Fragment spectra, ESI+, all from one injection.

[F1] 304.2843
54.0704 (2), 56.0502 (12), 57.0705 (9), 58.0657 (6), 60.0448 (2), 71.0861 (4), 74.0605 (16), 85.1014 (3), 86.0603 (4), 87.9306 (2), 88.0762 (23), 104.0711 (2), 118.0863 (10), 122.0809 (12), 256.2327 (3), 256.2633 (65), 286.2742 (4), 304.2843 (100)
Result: Composition C17H38NO3+; not identified further. Likely class: Organonitrogen compounds. Estimated probability 0.98. Observed at 5.2 min.
Annotated peaks: 304.2843 precursor; 286.2742 C17H36NO2+ loss of H2O; 256.2633 C16H34NO+ loss of CH4O2; 122.0809 C4H12NO3+; 118.0863 C5H12NO2+; 88.0762 C4H10NO+; 86.0603 C4H8NO+; 85.1014 C6H13+; 74.0605 C3H8NO+; 71.0861 C5H11+; 58.0657 C3H8N+; 57.0705 C4H9+; 56.0502 C3H6N+

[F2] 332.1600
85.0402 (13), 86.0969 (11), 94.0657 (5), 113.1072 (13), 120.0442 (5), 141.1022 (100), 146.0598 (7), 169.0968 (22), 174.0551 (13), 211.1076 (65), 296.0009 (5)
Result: C17H22N3O4+; most likely C17H21N3O4 as [M+H]+. No structure assigned. Estimated probability 0.70. Observed at 3.1 min.
Annotated peaks: 211.1076 C10H15N2O3+; 174.0551 C10H8NO2+; 169.0968 C8H13N2O2+; 146.0598 C9H8NO+; 141.1022 C7H13N2O+; 120.0442 C7H6NO+; 113.1072 C6H13N2+; 94.0657 C6H8N+; 86.0969 C5H12N+; 85.0402 C3H5N2O+

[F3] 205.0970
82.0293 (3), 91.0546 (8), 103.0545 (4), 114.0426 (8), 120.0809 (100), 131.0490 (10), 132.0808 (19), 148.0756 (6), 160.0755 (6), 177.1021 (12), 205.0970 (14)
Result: Composition C11H13N2O2+; not identified further. Likely class: Carboxylic acids and derivatives. Estimated probability 1.00. Observed at 1.5 min.
Annotated peaks: 205.0970 precursor; 177.1021 C10H13N2O+ loss of CO; 160.0755 C10H10NO+ loss of CH3NO; 148.0756 C9H10NO+ loss of C2H3NO; 132.0808 C9H10N+ loss of C2H3NO2; 131.0490 C9H7O+ loss of C2H6N2O; 120.0809 C8H10N+ loss of C3H3NO2; 91.0546 C7H7+

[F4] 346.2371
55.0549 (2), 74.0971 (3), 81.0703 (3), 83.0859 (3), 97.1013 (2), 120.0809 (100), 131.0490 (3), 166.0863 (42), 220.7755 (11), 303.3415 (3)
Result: C21H32NO3+; most likely C21H31NO3 as [M+H]+. No structure assigned. Likely class: Carboxylic acids and derivatives. Estimated probability 0.82. Observed at 4.8 min.
Annotated peaks: 166.0863 C9H12NO2+; 120.0809 C8H10N+

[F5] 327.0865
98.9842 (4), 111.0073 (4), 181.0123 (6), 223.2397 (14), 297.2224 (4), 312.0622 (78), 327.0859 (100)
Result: C18H15O6+; most likely C18H14O6 as [M+H]+. No structure assigned. Estimated probability 0.93. Observed at 4.8 min.
Annotated peaks: 327.0859 precursor; 312.0622 C17H12O6+•; 181.0123 C8H5O5+; 111.0073 C5H3O3+
Possible structures for C18H14O6 [M+H]+ (probability): COc1ccc(-c2cc(=O)c3c(OC)c4c(cc3o2)OCO4)cc1 (in silico), p=0.15; not listed, p=0.85

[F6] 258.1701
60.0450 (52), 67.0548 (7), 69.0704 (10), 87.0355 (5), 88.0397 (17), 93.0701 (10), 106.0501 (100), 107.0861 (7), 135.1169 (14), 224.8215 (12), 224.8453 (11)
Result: Composition C13H24NO4+; not identified further. Estimated probability 1.00. Observed at 4.0 min.
Annotated peaks: 135.1169 C10H15+; 107.0861 C8H11+; 106.0501 C3H8NO3+; 93.0701 C7H9+; 88.0397 C3H6NO2+; 69.0704 C5H9+; 67.0548 C5H7+; 60.0450 C2H6NO+

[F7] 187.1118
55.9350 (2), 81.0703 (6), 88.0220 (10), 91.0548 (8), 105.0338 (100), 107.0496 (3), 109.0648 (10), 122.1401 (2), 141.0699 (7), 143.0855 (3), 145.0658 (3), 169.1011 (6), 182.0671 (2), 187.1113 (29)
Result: Composition C13H15O+; not identified further. Estimated probability 1.00. Observed at 4.8 min.
Annotated peaks: 187.1113 precursor; 169.1011 C13H13+ loss of H2O; 141.0699 C11H9+ loss of C2H6O; 109.0648 C7H9O+ loss of C6H6; 105.0338 C7H5O+ loss of C6H10; 91.0548 C7H7+ loss of C6H8O; 81.0703 C6H9+

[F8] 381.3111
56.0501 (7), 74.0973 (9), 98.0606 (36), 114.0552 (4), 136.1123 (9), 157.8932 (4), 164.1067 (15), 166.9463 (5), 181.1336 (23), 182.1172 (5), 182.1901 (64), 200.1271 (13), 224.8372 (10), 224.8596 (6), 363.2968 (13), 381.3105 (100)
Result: C22H41N2O3+; most likely C22H40N2O3 as [M+H]+. No structure assigned. Estimated probability 0.85. Observed at 5.1 min.
Annotated peaks: 381.3105 precursor; 182.1901 C12H24N+; 182.1172 C10H16NO2+; 181.1336 C10H17N2O+; 164.1067 C10H14NO+; 136.1123 C9H14N+; 114.0552 C5H8NO2+; 98.0606 C5H8NO+; 74.0973 C4H12N+; 56.0501 C3H6N+
Possible structures for C22H40N2O3 [M+H]+ (probability): CC1(C)CC2(CC(C)(C)N1O)OC1(CCCCCCCCCCC1)NC2=O, p=0.29; CC1(C)CC2(CC(C)(CO)N1)OC1(CCCCCCCCCCC1)NC2=O (in silico), p=0.04; not listed, p=0.67

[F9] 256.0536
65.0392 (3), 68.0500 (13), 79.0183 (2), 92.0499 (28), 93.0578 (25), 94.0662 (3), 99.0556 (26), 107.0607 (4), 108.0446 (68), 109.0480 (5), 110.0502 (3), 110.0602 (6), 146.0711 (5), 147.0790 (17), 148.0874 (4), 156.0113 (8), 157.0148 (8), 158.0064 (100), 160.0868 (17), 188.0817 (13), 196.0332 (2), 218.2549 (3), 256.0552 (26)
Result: Ion C13H10N3OS+; neutral C13H9N3OS, RDBE 11; structure open. Observed at 2.8 min.
Annotated peaks: 256.0552 precursor; 108.0446 C6H6NO+; 92.0499 C6H6N+

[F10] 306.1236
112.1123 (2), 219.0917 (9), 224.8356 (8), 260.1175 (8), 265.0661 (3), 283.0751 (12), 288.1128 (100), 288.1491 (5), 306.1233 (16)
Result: C18H16N3O2+; most likely C18H15N3O2 as [M+H]+. No structure assigned. Estimated probability 0.83. Observed at 1.9 min.
Annotated peaks: 306.1233 precursor; 288.1128 C18H14N3O+ loss of H2O; 260.1175 C17H14N3+ loss of CH2O2; 219.0917 C15H11N2+ loss of C3H5NO2

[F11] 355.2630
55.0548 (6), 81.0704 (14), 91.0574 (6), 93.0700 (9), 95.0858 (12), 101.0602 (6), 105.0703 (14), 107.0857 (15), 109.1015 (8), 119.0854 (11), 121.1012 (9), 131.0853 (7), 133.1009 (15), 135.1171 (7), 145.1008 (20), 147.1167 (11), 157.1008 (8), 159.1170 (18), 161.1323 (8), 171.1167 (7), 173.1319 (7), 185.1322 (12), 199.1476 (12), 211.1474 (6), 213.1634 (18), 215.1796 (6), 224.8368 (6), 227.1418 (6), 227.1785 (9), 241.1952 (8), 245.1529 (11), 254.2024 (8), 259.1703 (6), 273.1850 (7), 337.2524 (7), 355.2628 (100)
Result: Composition C24H35O2+; not identified further. Likely class: Steroids and steroid derivatives. Estimated probability 1.00. Observed at 4.7 min.
Annotated peaks: 355.2628 precursor; 337.2524 C24H33O+ loss of H2O; 273.1850 C18H25O2+ loss of C6H10; 259.1703 C17H23O2+ loss of C7H12; 254.2024 C19H26+•; 245.1529 C16H21O2+; 241.1952 C18H25+; 215.1796 C16H23+; 213.1634 C16H21+; 211.1474 C16H19+; 199.1476 C15H19+; 185.1322 C14H17+; 173.1319 C13H17+; 171.1167 C13H15+; 161.1323 C12H17+; 159.1170 C12H15+; 157.1008 C12H13+; 147.1167 C11H15+; 145.1008 C11H13+; 135.1171 C10H15+; 133.1009 C10H13+; 131.0853 C10H11+; 121.1012 C9H13+; 119.0854 C9H11+; 109.1015 C8H13+; 107.0857 C8H11+; 105.0703 C8H9+; 101.0602 C5H9O2+; 95.0858 C7H11+; 93.0700 C7H9+; 81.0704 C6H9+; 55.0548 C4H7+

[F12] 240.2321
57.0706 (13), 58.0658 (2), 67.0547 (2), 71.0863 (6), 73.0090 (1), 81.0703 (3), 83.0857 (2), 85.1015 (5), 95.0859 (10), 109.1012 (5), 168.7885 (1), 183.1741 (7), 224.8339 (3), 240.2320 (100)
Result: Composition C15H30NO+; not identified further. Estimated probability 1.00. Observed at 4.6 min.
Annotated peaks: 240.2320 precursor; 183.1741 C12H23O+ loss of C3H7N; 109.1012 C8H13+; 95.0859 C7H11+; 85.1015 C6H13+; 83.0857 C6H11+; 81.0703 C6H9+; 71.0863 C5H11+; 67.0547 C5H7+; 58.0658 C3H8N+; 57.0706 C4H9+
Possible structures for C15H31NO2 [M+H-H2O]+ (probability): Lauric isopropanolamide, CCCCCCCCCCCC(=O)NCC(C)O, p=0.15; N-(3-hydroxypropyl)dodecanamide, CCCCCCCCCCCC(=O)NCCCO, p=0.08; not listed, p=0.77

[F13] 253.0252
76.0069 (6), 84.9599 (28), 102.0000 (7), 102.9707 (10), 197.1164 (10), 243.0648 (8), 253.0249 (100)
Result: Best structure, with high confidence: Asulam, COC(=O)NS(=O)(=O)c1ccc(N)cc1 (C8H10N2O4S, [M+Na]+). Likely class: Benzene and substituted derivatives. Another ion of the same compound would help confirm this. Estimated probability 0.90. Observed at 1.2 min.
Annotated peaks: 253.0249 precursor; 102.0000 C3H4NOS+

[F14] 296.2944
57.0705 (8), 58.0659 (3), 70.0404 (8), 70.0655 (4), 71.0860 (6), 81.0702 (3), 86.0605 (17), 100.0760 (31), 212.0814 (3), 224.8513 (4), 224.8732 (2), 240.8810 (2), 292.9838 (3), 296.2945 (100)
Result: Composition C19H38NO+; not identified further. Estimated probability 0.99. Observed at 5.6 min.
Annotated peaks: 296.2945 precursor; 100.0760 C5H10NO+; 86.0605 C4H8NO+; 81.0702 C6H9+; 71.0860 C5H11+; 70.0655 C4H8N+; 58.0659 C3H8N+; 57.0705 C4H9+
Possible structures for C19H37NO [M+H]+ (probability): 2-methyl-N-pentadecylprop-2-enamide, C=C(C)C(=O)NCCCCCCCCCCCCCCC, p=0.07; 1-pentadecylpyrrolidin-2-one, CCCCCCCCCCCCCCCN1CCCC1=O, p=0.03; not listed, p=0.90

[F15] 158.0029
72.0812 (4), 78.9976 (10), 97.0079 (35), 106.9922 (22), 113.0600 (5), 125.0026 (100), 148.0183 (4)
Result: Unknown. Observed at 3.3 min.

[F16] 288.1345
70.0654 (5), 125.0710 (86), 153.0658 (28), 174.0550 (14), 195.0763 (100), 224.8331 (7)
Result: Composition C15H18N3O3+; not identified further. Estimated probability 1.00. Observed at 2.4 min.
Annotated peaks: 195.0763 C9H11N2O3+ loss of C6H7N; 174.0550 C10H8NO2+; 153.0658 C7H9N2O2+; 125.0710 C6H9N2O+; 70.0654 C4H8N+

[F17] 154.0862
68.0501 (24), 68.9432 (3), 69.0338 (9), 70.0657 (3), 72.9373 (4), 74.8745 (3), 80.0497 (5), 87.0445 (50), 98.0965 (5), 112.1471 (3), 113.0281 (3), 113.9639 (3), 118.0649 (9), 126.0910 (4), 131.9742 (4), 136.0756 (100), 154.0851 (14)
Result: C8H12NO2+; most likely C8H11NO2 as [M+H]+. No structure assigned. Estimated probability 0.98. Observed at 2.7 min.
Annotated peaks: 154.0851 precursor; 136.0756 C8H10NO+ loss of H2O; 118.0649 C8H8N+ loss of 2 H2O; 98.0965 C6H12N+ loss of C2O2; 87.0445 C4H7O2+ loss of C4H5N; 80.0497 C5H6N+ loss of C3H6O2; 69.0338 C4H5O+ loss of C4H7NO; 68.0501 C4H6N+ loss of C4H6O2
Possible structures for C8H11NO2 [M+H]+ (probability): 4-pyrrol-1-ylbutanoic acid, O=C(O)CCCn1cccc1 (in silico), p=0.16; not listed, p=0.84

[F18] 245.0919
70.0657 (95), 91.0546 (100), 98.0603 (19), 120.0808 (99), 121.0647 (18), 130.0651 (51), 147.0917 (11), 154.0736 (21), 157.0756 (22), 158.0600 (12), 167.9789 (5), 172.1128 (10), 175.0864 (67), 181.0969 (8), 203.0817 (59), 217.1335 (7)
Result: Composition C13H13N2O3+; not identified further. Possibly formed in the source. Estimated probability 0.99. Observed at 1.3 min.
Annotated peaks: 203.0817 C11H11N2O2+ loss of C2H2O; 175.0864 C10H11N2O+ loss of C3H2O2; 158.0600 C10H8NO+ loss of C3H5NO2; 157.0756 C10H9N2+ loss of C3H4O3; 154.0736 C7H10N2O2+•; 147.0917 C9H11N2+ loss of C4H2O3; 130.0651 C9H8N+; 121.0647 C8H9O+; 120.0808 C8H10N+; 98.0603 C5H8NO+; 91.0546 C7H7+; 70.0657 C4H8N+

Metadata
Organism or sample type: Bacillus subtilis
Mass spectrometer: Q Exactive HF
Preparation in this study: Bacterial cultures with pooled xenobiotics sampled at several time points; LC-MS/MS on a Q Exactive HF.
Time: time point 2
Method: Q Exactive HF
Study: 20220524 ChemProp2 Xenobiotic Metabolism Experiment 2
